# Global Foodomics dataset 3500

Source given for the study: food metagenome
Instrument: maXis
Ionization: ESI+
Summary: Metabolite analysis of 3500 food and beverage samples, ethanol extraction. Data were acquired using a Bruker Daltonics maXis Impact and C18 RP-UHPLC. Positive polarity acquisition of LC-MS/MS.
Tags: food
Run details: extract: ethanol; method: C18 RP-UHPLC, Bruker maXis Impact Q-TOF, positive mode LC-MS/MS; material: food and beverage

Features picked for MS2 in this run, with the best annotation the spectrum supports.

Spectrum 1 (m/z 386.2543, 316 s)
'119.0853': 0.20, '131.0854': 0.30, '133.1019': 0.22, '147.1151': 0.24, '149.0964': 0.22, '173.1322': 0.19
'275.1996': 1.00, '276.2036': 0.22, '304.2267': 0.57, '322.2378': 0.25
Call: C20H36NO6+; most likely C20H35NO6 as [M+H]+. No structure assigned. Likely class: Carboxylic acids and derivatives. Confidence 0.96.

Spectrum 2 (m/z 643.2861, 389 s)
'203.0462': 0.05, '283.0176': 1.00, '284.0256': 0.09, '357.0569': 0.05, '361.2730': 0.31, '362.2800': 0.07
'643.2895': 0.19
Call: Lipid LPI 20:4 (C29H49O12P, [M+Na]+); chains and positions are not fixed. Confidence 0.92.

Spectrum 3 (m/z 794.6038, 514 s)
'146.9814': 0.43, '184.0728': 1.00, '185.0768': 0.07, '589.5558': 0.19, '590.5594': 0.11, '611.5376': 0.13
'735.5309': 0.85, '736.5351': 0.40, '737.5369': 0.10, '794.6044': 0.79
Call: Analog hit: PC 36:1 | [M+Na]+ | delta -15.9949 | -O. That gives C44H86NO7P ([M+Na]+). The link is tentative.

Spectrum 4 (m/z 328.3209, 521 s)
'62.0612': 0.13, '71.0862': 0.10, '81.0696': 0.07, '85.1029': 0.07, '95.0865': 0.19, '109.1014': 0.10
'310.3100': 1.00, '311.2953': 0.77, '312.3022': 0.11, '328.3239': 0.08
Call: [M+H]+ of C20H41NO2: NAE 18:0, CCCCCCCCCCCCCCCCCC(=O)NCCO, or an isomer much like it. Likely class: Organonitrogen compounds. Confidence 0.96.
Ranked candidates for C20H41NO2 [M+H]+: 96% NAE 18:0, CCCCCCCCCCCCCCCCCC(=O)NCCO | 4% something else

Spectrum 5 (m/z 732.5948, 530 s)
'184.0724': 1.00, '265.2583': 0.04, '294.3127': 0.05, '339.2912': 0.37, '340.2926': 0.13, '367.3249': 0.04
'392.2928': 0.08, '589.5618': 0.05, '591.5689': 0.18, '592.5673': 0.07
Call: Composition C41H83NO7P+; not identified further. Likely class: Glycerophospholipids. Confidence 0.98.

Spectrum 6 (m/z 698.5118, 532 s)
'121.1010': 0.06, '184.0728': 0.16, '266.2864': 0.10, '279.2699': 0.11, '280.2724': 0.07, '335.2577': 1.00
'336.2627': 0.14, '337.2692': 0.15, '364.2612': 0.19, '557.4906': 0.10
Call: Composition C39H73NO7P+; not identified further. Likely class: Glycerophospholipids. Confidence 0.97.

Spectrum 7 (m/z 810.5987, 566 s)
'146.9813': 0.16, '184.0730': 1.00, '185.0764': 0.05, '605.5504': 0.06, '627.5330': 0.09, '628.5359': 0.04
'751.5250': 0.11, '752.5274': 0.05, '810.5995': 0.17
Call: C46H85NO8P+; most likely C46H84NO8P as [M+H]+. No structure assigned. Likely class: Glycerophospholipids. Confidence 0.94.

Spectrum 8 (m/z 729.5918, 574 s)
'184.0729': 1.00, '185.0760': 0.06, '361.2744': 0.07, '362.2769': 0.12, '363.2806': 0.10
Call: [M+H]+ of SM 36:2;O2, C41H81N2O6P (rule-based lipid annotation).

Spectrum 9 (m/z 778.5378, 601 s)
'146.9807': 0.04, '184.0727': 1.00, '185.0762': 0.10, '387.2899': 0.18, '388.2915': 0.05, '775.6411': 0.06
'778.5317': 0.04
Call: Lipid PC 36:6 (C44H76NO8P, [M+H]+); chains and positions are not fixed. Confidence 1.00.

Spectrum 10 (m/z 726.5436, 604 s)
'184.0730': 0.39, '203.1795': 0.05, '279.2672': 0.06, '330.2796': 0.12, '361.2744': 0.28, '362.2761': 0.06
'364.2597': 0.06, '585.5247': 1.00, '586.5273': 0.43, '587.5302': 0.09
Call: Composition C41H77NO7P+; not identified further. Likely class: Glycerophospholipids. Confidence 0.98.

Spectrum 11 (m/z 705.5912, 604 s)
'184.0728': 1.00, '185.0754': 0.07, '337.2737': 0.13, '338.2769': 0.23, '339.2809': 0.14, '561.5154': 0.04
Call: Lipid: SM 34:0;O2 (C39H81N2O6P, [M+H]+). Sum composition; the individual chains are not resolved.

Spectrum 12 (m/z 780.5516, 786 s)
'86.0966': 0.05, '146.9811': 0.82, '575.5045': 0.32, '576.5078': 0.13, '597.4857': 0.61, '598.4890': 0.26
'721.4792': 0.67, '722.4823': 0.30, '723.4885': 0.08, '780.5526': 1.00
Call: Composition C42H80NNaO8P+; not identified further. Likely class: Glycerophospholipids. Confidence 0.98.
